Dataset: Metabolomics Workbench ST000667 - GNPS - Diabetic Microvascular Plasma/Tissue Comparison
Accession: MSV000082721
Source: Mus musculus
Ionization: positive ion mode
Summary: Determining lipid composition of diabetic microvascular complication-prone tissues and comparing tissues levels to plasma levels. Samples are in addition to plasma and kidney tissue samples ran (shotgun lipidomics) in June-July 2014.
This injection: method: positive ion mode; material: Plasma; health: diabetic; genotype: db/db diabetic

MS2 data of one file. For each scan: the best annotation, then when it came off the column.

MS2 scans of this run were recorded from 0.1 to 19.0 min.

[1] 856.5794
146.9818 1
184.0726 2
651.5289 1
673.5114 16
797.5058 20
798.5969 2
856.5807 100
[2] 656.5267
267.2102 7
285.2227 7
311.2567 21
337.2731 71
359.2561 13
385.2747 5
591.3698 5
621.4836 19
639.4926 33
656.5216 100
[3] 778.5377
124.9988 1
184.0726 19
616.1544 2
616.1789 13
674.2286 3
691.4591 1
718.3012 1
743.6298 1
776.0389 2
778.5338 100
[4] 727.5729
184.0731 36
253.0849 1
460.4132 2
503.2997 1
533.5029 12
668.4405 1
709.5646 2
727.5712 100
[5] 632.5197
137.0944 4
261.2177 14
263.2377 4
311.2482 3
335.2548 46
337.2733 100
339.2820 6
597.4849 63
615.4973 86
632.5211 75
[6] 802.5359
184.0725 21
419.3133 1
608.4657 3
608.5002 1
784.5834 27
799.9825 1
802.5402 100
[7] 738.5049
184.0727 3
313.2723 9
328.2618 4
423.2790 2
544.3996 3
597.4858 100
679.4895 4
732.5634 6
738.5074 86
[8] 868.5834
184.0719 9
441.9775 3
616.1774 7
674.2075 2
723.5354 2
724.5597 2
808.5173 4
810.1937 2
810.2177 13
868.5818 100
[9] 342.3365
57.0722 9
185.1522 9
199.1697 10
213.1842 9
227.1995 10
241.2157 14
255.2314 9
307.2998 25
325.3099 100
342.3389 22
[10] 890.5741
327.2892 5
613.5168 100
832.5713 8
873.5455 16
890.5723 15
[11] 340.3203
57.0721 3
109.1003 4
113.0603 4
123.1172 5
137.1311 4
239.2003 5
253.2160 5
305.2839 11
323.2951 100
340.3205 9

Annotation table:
1 (856.5794): Likely formula C48H84NO8P ([M+Na]+, ion C48H84NNaO8P+). Class: Glycerophospholipids. Retention 6.79 min.
Fragment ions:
797.5058 C45H75NaO8P+ loss of C3H9N
856.5807 C48H84NNaO8P+ (precursor)
2 (656.5267): diacylglycerol; DG 38:7; C41H66O5; [M+NH4]+. Retention 6.99 min.
Fragment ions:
267.2102 C20H27+
285.2227 C20H29O+
311.2567 C19H35O3+
337.2731 C21H37O3+
359.2561 C23H35O3+
385.2747 C25H37O3+
656.5216 C41H70NO5+ (precursor)
3 (778.5377): Lipid: PC 36:6 (C44H76NO8P, [M+H]+). Retention 5.14 min.
Fragment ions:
184.0726 C5H15NO4P+
778.5338 C44H77NO8P+ (precursor)
4 (727.5729): Lipid: SM 36:3;O2 (C41H79N2O6P, [M+H]+). Retention 5.51 min.
Fragment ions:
184.0731 C5H15NO4P+
460.4132 C30H54NO2+
709.5646 C41H78N2O5P+ loss of H2O
727.5712 C41H80N2O6P+ (precursor)
5 (632.5197): Likely formula C39H66O5 ([M+NH4]+, ion C39H70NO5+). Class: Glycerolipids. Retention 7.04 min.
Fragment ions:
337.2733 C21H37O3+
597.4849 C39H65O4+ loss of H2O + NH3
615.4973 C39H67O5+ loss of NH3
632.5211 C39H70NO5+ (precursor)
6 (802.5359): PC 38:8, C46H76NO8P, [M+H]+; phosphatidylcholine by its class-specific fragments. Retention 5.05 min.
Fragment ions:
184.0725 C5H15NO4P+
802.5402 C46H77NO8P+ (precursor)
7 (738.5049): phosphatidylethanolamine; PE 36:5; C41H72NO8P; [M+H]+. Sum composition; the individual chains are not resolved. Retention 6.06 min.
Fragment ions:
313.2723 C19H37O3+
738.5074 C41H73NO8P+ (precursor)
8 (868.5834): Precursor ion composition C51H83NO8P+; no structure assigned. Retention 5.31 min.
Fragment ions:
184.0719 C9H12O4+•
868.5818 C51H83NO8P+ (precursor)
9 (342.3365): Ion formula C21H44NO2+; adduct and structure open. Estimated probability 0.94. Retention 3.77 min.
Fragment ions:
199.1697 C12H23O2+ loss of C9H21N
213.1842 C13H25O2+ loss of C8H19N
227.1995 C14H27O2+ loss of C7H17N
241.2157 C15H29O2+ loss of C6H15N
255.2314 C16H31O2+ loss of C5H13N
307.2998 C21H39O+ loss of H2O + NH3
325.3099 C21H41O2+ loss of NH3
342.3389 C21H44NO2+ (precursor)
10 (890.5741): Level 3: PI 37:4 | C46H81O13P | [M+NH4]+. Retention 5.73 min.
Fragment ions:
327.2892 C20H39O3+
613.5168 C40H69O4+
832.5713 C44H83NO11P+ loss of C2H2O2
873.5455 C46H82O13P+ loss of NH3
890.5723 C46H85NO13P+ (precursor)
11 (340.3203): Ion formula C21H42NO2+; adduct and structure open. Estimated probability 0.99. Retention 3.47 min.
Fragment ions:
109.1003 C8H13+
113.0603 C6H9O2+
123.1172 C9H15+
239.2003 C15H27O2+ loss of C6H15N
253.2160 C16H29O2+ loss of C5H13N
305.2839 C21H37O+ loss of H2O + NH3
323.2951 C21H39O2+ loss of NH3
340.3205 C21H42NO2+ (precursor)
